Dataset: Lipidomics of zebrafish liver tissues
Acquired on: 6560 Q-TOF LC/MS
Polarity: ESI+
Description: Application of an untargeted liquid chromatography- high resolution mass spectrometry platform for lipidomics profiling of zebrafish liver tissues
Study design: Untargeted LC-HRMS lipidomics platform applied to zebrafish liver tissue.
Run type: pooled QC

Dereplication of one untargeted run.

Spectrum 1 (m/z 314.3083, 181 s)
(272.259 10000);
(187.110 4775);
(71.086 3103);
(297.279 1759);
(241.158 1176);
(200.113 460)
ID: The ion is C19H40NO2+. (p = 0.96).
Peak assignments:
- 71.086 C5H11+
- 272.259 C16H34NO2+ (C3H6 lost)
- 297.279 C19H37O2+ (NH3 lost)

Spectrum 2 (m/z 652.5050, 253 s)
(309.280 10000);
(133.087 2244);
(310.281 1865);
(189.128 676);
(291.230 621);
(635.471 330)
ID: The ion is C34H70NO10+. (p = 1.00).
Peak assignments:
- 189.128 C13H17O+
- 291.230 C19H31O2+
- 309.280 C20H37O2+

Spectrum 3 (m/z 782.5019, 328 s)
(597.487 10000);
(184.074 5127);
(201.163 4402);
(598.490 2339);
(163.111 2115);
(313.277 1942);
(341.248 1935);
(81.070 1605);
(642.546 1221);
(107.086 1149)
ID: phosphatidylserine; PS 36:5; C42H72NO10P; [M+H]+. Only the total of carbons and double bonds is known.
Peak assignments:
- 81.070 C6H9+
- 107.086 C8H11+
- 163.111 C11H15O+
- 201.163 C15H21+
- 313.277 C22H35N+•
- 341.248 C23H33O2+
- 642.546 C41H72NO4+ (CHO6P lost)

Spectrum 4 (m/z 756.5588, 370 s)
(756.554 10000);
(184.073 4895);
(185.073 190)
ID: The ion is C42H79NO8P+. (p = 0.91).
Peak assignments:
- 184.073 C5H15NO4P+
- 756.554 C42H79NO8P+ (precursor)

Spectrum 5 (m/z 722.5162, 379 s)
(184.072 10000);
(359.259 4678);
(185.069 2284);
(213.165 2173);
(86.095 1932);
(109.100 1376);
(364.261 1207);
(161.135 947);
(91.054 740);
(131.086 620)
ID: The ion is C41H73NO7P+. (p = 0.97).
Peak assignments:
- 91.054 C7H7+
- 109.100 C8H13+
- 131.086 C10H11+
- 184.072 C5H15NO4P+
- 185.069 C8H11NO4+•
- 213.165 C16H21+
- 359.259 C23H35O3+

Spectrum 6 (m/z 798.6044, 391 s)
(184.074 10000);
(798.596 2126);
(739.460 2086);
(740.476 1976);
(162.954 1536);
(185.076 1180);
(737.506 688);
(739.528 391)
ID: Ion C45H85NO8P+, likely [M+H]+ of C45H84NO8P; structure open. Likely class: Glycerophospholipids. (p = 0.96).
Peak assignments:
- 184.074 C5H15NO4P+
- 798.596 C45H85NO8P+ (precursor)

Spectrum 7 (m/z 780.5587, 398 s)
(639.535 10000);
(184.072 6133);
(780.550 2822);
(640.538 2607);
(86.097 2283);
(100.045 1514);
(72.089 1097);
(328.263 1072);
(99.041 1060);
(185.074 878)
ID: The ion is C44H79NO8P+. Likely class: Glycerophospholipids. (p = 1.00).
Peak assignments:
- 86.097 C5H12N+
- 184.072 C5H15NO4P+
- 328.263 C22H34NO+
- 639.535 C42H71O4+ (C2H8NO4P lost)
- 780.550 C44H79NO8P+ (precursor)

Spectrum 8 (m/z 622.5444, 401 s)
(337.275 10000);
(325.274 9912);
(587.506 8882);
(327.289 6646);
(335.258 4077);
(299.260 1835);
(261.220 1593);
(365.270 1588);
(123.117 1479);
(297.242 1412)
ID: Level 3: DG 35:3 | C38H68O5 | [M+NH4]+. Only the total of carbons and double bonds is known.
Peak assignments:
- 123.117 C9H15+
- 261.220 C18H29O+
- 297.242 C18H33O3+
- 299.260 C21H33N+•
- 325.274 C20H37O3+
- 327.289 C20H39O3+
- 335.258 C21H35O3+
- 337.275 C21H37O3+
- 365.270 C22H37O4+
- 587.506 C38H67O4+ (H2O + NH3 lost)

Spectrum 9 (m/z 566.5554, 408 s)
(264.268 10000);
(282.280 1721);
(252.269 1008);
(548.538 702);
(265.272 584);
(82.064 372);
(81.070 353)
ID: ceramide; Cer 18:1;O2/18:0; C36H71NO3; [M+H]+. Double-bond positions are not determined.
Peak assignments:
- 252.269 C17H34N+
- 264.268 C18H34N+
- 282.280 C18H36NO+
- 548.538 C36H70NO2+ (H2O lost)

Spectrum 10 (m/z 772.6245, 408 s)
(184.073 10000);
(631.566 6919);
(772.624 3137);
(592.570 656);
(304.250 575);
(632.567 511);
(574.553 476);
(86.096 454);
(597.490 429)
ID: [M+H]+ of PC O-36:2, C44H86NO7P (rule-based lipid annotation).
Peak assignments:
- 86.096 C5H12N+
- 184.073 C5H15NO4P+
- 574.553 C38H72NO2+ (C6H15O5P lost)
- 631.566 C41H75O4+ (C3H12NO3P lost)
- 772.624 C44H87NO7P+ (precursor)

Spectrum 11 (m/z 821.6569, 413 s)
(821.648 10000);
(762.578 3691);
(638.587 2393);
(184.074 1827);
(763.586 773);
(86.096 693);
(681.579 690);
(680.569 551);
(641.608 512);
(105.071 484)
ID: Ion C46H91N2NaO6P+, likely [M+Na]+ of C46H91N2O6P; structure open. (p = 0.92).
Peak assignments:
- 86.096 C5H12N+
- 762.578 C43H82NNaO6P+ (C3H9N lost)
- 821.648 C46H91N2NaO6P+ (precursor)

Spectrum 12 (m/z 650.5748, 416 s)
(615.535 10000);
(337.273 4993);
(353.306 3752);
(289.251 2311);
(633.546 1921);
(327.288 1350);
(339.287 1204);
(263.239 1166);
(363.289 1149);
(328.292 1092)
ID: DG 18:2_19:1, C40H72O5, [M+NH4]+; diacylglycerol by its class-specific fragments. Chain lengths come from the fragments; sn-positions and double-bond positions are open.
Peak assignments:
- 289.251 C20H33O+
- 327.288 C20H39O3+
- 337.273 C21H37O3+
- 339.287 C21H39O3+
- 353.306 C22H41O3+
- 363.289 C23H39O3+
- 615.535 C40H71O4+ (H2O + NH3 lost)
- 633.546 C40H73O5+ (NH3 lost)

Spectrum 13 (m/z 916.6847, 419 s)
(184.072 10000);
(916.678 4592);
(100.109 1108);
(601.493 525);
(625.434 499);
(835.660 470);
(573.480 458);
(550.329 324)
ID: [M+H]+ of PC 46:7, C54H94NO8P (rule-based lipid annotation).
Peak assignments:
- 184.072 C5H15NO4P+
- 625.434 C39H62O4P+
- 835.660 C50H92O7P+ (C4H3NO lost)
- 916.678 C54H95NO8P+ (precursor)

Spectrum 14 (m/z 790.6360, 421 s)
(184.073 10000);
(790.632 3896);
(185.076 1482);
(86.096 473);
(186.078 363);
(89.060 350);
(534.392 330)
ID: PC 36:0, C44H88NO8P, [M+H]+; phosphatidylcholine by its class-specific fragments. Sum composition; the individual chains are not resolved.
Peak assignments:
- 86.096 C5H12N+
- 184.073 C5H15NO4P+
- 790.632 C44H89NO8P+ (precursor)

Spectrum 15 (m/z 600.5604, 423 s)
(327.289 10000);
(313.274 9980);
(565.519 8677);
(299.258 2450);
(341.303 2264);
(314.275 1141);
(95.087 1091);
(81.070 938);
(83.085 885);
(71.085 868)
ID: Head-group and chain ions give diacylglycerol: DG 16:0_17:0, C36H70O5, [M+NH4]+. The spectrum gives chain length, not branching or attachment site.
Peak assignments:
- 71.085 C5H11+
- 81.070 C6H9+
- 83.085 C6H11+
- 299.258 C18H35O3+
- 313.274 C19H37O3+
- 327.289 C20H39O3+
- 341.303 C21H41O3+
- 565.519 C36H69O4+ (H2O + NH3 lost)

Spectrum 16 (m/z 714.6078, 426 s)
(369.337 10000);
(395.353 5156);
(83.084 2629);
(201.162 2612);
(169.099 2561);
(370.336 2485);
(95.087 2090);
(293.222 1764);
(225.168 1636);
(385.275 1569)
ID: [M+NH4]+ of DG 42:6, C45H76O5 (rule-based lipid annotation). Only the total of carbons and double bonds is known.
Peak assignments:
- 83.084 C6H11+
- 369.337 C23H45O3+
- 385.275 C25H37O3+
- 395.353 C25H47O3+

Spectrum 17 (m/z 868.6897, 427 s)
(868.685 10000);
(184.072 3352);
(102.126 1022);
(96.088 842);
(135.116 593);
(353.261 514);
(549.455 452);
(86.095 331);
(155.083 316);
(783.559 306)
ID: PC 42:3, C50H94NO8P, [M+H]+; phosphatidylcholine by its class-specific fragments. Only the total of carbons and double bonds is known.
Peak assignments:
- 135.116 C10H15+
- 155.083 C5H16O3P+
- 184.072 C5H15NO4P+
- 868.685 C50H95NO8P+ (precursor)

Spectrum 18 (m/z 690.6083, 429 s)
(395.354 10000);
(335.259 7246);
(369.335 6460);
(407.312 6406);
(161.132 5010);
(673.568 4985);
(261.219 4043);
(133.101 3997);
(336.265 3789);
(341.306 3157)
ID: [M+NH4]+ of DG 40:4, C43H76O5 (rule-based lipid annotation). Only the total of carbons and double bonds is known.
Peak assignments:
- 133.101 C10H13+
- 161.132 C12H17+
- 335.259 C21H35O3+
- 336.265 C21H36O3+•
- 341.306 C21H41O3+
- 369.335 C23H45O3+
- 407.312 C25H43O4+

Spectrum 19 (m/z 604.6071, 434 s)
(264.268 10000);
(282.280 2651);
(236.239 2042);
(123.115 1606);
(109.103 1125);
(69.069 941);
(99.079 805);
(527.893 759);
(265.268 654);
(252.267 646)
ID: ceramide; Cer 18:1;O2/22:0; C40H79NO3; [M+H-H2O]+. Double-bond positions are not determined.
Peak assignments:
- 69.069 C5H9+
- 99.079 C6H11O+
- 252.267 C17H34N+
- 264.268 C18H34N+
- 282.280 C18H36NO+

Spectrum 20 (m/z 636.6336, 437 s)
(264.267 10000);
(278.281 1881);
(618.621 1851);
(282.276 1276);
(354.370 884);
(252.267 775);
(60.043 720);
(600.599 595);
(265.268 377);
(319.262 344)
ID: Fragments are those of a ceramide. Mass fits Cer 18:1;O2/23:0, C41H81NO3, as [M+H]+.
Peak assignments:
- 252.267 C17H34N+
- 264.267 C18H34N+
- 618.621 C41H80NO2+ (H2O lost)

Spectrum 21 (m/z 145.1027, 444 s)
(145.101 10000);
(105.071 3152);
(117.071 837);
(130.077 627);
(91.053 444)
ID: The ion is C11H13+. (p = 0.99).
Peak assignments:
- 105.071 C8H9+ (C3H4 lost)
- 130.077 C10H10+•
- 145.101 C11H13+ (precursor)

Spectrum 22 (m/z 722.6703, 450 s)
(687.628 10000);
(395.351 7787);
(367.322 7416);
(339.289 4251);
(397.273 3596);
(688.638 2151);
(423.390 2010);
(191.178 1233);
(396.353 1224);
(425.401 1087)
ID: The ion is C45H88NO5+. (p = 0.99).
Peak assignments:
- 191.178 C14H23+
- 339.289 C21H39O3+
- 395.351 C25H47O3+
- 425.401 C27H53O3+
- 687.628 C45H83O4+ (H2O + NH3 lost)
- 688.638 C45H84O4+•

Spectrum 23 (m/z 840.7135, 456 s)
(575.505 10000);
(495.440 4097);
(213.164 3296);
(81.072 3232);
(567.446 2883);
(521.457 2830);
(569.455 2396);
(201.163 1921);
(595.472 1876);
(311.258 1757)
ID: The ion is C53H94NO6+. (p = 0.97).
Peak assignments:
- 201.163 C15H21+
- 213.164 C16H21+
- 311.258 C19H35O3+
- 495.440 C31H59O4+
- 521.457 C33H61O4+
- 567.446 C33H61NO6+•
- 569.455 C37H61O4+
- 595.472 C39H63O4+

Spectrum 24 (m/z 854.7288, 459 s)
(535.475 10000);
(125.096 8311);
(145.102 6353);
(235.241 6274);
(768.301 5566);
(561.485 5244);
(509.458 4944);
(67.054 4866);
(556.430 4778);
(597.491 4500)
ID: The ion is best explained as C54H96NO6+.
Peak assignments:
- 67.054 C5H7+
- 125.096 C8H13O+
- 145.102 C11H13+
- 235.241 C17H31+
- 509.458 C32H61O4+
- 535.475 C37H61NO+•
- 561.485 C36H65O4+
- 597.491 C39H65O4+

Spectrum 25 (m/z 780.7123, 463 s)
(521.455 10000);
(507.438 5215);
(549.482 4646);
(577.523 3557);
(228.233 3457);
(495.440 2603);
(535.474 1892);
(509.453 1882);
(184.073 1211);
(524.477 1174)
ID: The ion is C48H94NO6+. (p = 0.98).
Peak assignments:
- 184.073 C9H12O4+•
- 228.233 C14H30NO+
- 495.440 C31H59O4+
- 507.438 C32H59O4+
- 509.453 C32H61O4+
- 521.455 C33H61O4+
- 535.474 C34H63O4+

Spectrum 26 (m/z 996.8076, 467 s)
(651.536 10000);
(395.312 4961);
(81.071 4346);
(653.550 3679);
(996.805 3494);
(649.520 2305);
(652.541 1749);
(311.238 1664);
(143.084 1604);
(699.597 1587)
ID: The ion is C65H106NO6+. (p = 0.95).
Peak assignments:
- 81.071 C6H9+
- 311.238 C22H31O+
- 649.520 C43H69O4+
- 653.550 C43H73O4+
- 699.597 C48H77NO2+•
- 996.805 C65H106NO6+ (precursor)

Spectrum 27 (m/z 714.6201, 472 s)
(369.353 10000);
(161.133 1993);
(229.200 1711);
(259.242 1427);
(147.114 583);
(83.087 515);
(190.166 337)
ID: Fragments are those of a cholesteryl ester. Mass fits CE 22:6, C49H76O2, as [M+NH4]+.
Peak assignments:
- 161.133 C12H17+
- 259.242 C19H31+
- 369.353 C27H45+

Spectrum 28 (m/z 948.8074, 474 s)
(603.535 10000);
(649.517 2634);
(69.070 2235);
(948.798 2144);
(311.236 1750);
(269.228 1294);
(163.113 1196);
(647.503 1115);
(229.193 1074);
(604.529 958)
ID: [M+NH4]+ of TG 58:8, C61H102O6 (rule-based lipid annotation).
Peak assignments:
- 69.070 C5H9+
- 269.228 C20H29+
- 311.236 C22H31O+
- 603.535 C39H71O4+
- 604.529 C38H70NO4+
- 647.503 C43H67O4+
- 649.517 C43H69O4+
- 948.798 C61H106NO6+ (precursor)

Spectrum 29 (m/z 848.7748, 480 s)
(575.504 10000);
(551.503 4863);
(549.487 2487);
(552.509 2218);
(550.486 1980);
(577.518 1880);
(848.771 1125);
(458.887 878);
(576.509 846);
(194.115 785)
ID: [M+NH4]+ of TG 50:2, C53H98O6 (rule-based lipid annotation). Only the total of carbons and double bonds is known.
Peak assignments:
- 549.487 C35H65O4+
- 550.486 C34H64NO4+
- 551.503 C35H67O4+
- 575.504 C37H67O4+
- 577.518 C37H69O4+
- 848.771 C53H102NO6+ (precursor)

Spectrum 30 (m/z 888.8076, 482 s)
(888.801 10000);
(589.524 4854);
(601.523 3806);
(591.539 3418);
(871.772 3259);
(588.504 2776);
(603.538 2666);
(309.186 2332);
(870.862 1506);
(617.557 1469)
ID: The ion is C56H106NO6+. (p = 1.00).
Peak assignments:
- 309.186 C21H25O2+
- 871.772 C56H103O6+ (NH3 lost)
- 888.801 C56H106NO6+ (precursor)

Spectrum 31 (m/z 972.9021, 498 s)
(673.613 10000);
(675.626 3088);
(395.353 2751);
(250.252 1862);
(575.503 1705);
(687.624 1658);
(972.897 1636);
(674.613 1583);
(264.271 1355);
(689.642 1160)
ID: Tentative composition C62H118NO6+.
Peak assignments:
- 250.252 C17H32N+
- 395.353 C25H47O3+
- 575.503 C37H67O4+
- 673.613 C44H81O4+
- 675.626 C44H83O4+
- 687.624 C45H83O4+
- 689.642 C45H85O4+
- 972.897 C62H118NO6+ (precursor)

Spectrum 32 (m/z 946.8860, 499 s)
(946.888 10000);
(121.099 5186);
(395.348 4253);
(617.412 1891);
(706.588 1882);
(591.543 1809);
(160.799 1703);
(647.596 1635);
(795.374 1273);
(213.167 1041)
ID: [M+NH4]+ of TG 57:2, C60H112O6 (rule-based lipid annotation). Only the total of carbons and double bonds is known.
Peak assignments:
- 647.596 C42H79O4+
- 946.888 C60H116NO6+ (precursor)

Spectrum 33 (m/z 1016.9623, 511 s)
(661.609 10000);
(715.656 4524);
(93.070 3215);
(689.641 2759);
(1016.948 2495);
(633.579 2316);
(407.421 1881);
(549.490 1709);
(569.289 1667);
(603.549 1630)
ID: [M+NH4]+ of TG 62:2, C65H122O6 (rule-based lipid annotation). Only the total of carbons and double bonds is known.
Peak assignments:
- 93.070 C7H9+
- 633.579 C41H77O4+
- 661.609 C43H81O4+
- 689.641 C45H85O4+
- 715.656 C47H87O4+
- 1016.948 C65H126NO6+ (precursor)

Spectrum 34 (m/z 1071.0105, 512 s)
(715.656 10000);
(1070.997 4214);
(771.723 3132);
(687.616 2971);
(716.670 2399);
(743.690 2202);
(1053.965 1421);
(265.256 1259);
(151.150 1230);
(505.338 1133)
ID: The ion is C69H132NO6+. Likely class: Glycerolipids. (p = 1.00).
Peak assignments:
- 687.616 C44H81NO4+•
- 715.656 C47H87O4+
- 716.670 C47H88O4+•
- 743.690 C49H91O4+
- 771.723 C51H95O4+
- 1070.997 C69H132NO6+ (precursor)
